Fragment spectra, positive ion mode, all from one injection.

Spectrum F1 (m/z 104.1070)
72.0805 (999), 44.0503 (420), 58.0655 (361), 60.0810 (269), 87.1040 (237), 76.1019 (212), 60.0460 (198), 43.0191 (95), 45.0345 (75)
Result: Ion formula C5H14NO+; adduct and structure open. RT 81.3 min.
Peak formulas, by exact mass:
  m/z 44.0503 C2H6N+ loss of C3H8O
  m/z 45.0345 C2H5O+ loss of C3H9N
  m/z 58.0655 C3H8N+ loss of C2H6O
  m/z 60.0810 C3H10N+ loss of C2H4O
  m/z 72.0805 C4H10N+ loss of CH4O

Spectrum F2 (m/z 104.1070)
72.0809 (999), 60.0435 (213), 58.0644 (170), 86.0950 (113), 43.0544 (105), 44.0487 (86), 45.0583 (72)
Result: Ion formula C5H14NO+; adduct and structure open. RT 81.3 min.
Peak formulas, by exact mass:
  m/z 43.0544 C3H7+ loss of C2H7NO
  m/z 44.0487 C2H6N+ loss of C3H8O
  m/z 58.0644 C3H8N+ loss of C2H6O
  m/z 60.0435 C2H6NO+ loss of C3H8
  m/z 72.0809 C4H10N+ loss of CH4O

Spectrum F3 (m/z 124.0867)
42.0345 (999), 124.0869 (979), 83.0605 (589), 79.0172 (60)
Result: Ion formula C6H10N3+; adduct and structure open. RT 81.2 min.
Peak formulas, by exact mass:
  m/z 42.0345 C2H4N+ loss of C4H6N2
  m/z 83.0605 C4H7N2+ loss of C2H3N
  m/z 124.0869 C6H10N3+ (precursor)

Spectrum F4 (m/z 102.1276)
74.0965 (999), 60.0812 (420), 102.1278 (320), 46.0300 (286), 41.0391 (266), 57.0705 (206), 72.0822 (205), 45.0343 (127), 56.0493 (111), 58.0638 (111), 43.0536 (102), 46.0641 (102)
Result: Ion C6H16N+, likely [M+H]+ of C6H15N; structure open. RT 82.4 min.
Peak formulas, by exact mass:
  m/z 41.0391 C3H5+ loss of C3H11N
  m/z 43.0536 C3H7+ loss of C3H9N
  m/z 46.0641 C2H8N+ loss of C4H8
  m/z 57.0705 C4H9+ loss of C2H7N
  m/z 60.0812 C3H10N+ loss of C3H6
  m/z 74.0965 C4H12N+ loss of C2H4
  m/z 102.1278 C6H16N+ (precursor)
Chance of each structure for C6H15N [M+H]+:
  hexylamine, CCCCCCN 0.10
  none of these 0.90

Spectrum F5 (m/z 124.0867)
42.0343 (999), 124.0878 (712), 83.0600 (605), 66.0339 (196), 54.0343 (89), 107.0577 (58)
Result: Ion formula C6H10N3+; adduct and structure open. RT 82.3 min.
Peak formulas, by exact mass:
  m/z 42.0343 C2H4N+ loss of C4H6N2
  m/z 54.0343 C3H4N+ loss of C3H6N2
  m/z 66.0339 C4H4N+ loss of C2H6N2
  m/z 83.0600 C4H7N2+ loss of C2H3N
  m/z 124.0878 C6H10N3+ (precursor)

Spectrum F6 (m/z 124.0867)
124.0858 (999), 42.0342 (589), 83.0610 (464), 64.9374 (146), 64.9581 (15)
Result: Ion formula C6H10N3+; adduct and structure open. RT 81.2 min.
Peak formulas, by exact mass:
  m/z 42.0342 C2H4N+ loss of C4H6N2
  m/z 83.0610 C4H7N2+ loss of C2H3N
  m/z 124.0858 C6H10N3+ (precursor)

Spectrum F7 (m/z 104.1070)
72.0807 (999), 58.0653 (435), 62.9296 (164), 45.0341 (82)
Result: Ion formula C5H14NO+; adduct and structure open. RT 81.9 min.
Peak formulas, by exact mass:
  m/z 45.0341 C2H5O+ loss of C3H9N
  m/z 58.0653 C3H8N+ loss of C2H6O
  m/z 72.0807 C4H10N+ loss of CH4O

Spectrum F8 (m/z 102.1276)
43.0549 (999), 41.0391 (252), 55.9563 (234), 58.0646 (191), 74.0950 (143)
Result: Ion formula C6H16N+; adduct and structure open. Class: Organonitrogen compounds. RT 82.4 min.
Peak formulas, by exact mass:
  m/z 41.0391 C3H5+ loss of C3H11N
  m/z 43.0549 C3H7+ loss of C3H9N
  m/z 58.0646 C3H8N+ loss of C3H8

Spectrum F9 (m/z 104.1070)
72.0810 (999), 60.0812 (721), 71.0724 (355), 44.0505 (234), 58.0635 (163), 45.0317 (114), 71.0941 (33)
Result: Ion formula C5H14NO+; adduct and structure open. RT 82.0 min.
Peak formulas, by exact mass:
  m/z 60.0812 C3H10N+ loss of C2H4O
  m/z 72.0810 C4H10N+ loss of CH4O

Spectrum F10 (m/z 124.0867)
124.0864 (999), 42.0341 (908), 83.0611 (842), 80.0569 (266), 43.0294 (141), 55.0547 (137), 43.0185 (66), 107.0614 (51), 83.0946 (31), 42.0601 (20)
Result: Ion formula C6H10N3+; adduct and structure open. RT 81.7 min.
Peak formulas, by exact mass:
  m/z 42.0341 C2H4N+ loss of C4H6N2
  m/z 55.0547 C4H7+ loss of C2H3N3
  m/z 83.0611 C4H7N2+ loss of C2H3N
  m/z 124.0864 C6H10N3+ (precursor)

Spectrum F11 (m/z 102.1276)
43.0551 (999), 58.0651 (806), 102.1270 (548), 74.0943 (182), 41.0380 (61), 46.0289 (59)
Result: Ion formula C6H16N+; adduct and structure open. Class: Organonitrogen compounds. RT 80.8 min.
Peak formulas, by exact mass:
  m/z 41.0380 C3H5+ loss of C3H11N
  m/z 43.0551 C3H7+ loss of C3H9N
  m/z 58.0651 C3H8N+ loss of C3H8
  m/z 102.1270 C6H16N+ (precursor)

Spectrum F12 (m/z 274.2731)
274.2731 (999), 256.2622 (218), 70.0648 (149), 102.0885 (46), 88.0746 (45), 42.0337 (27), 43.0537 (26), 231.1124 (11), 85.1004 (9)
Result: Ion formula C16H36NO2+; adduct and structure open. RT 82.4 min.
Peak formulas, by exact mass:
  m/z 43.0537 C3H7+
  m/z 85.1004 C6H13+
  m/z 256.2622 C16H34NO+ loss of H2O
  m/z 274.2731 C16H36NO2+ (precursor)

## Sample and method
Organism: Homo sapiens
MS platform: 6545 Q-TOF LC/MS
Dose: 2 uL injection
Study: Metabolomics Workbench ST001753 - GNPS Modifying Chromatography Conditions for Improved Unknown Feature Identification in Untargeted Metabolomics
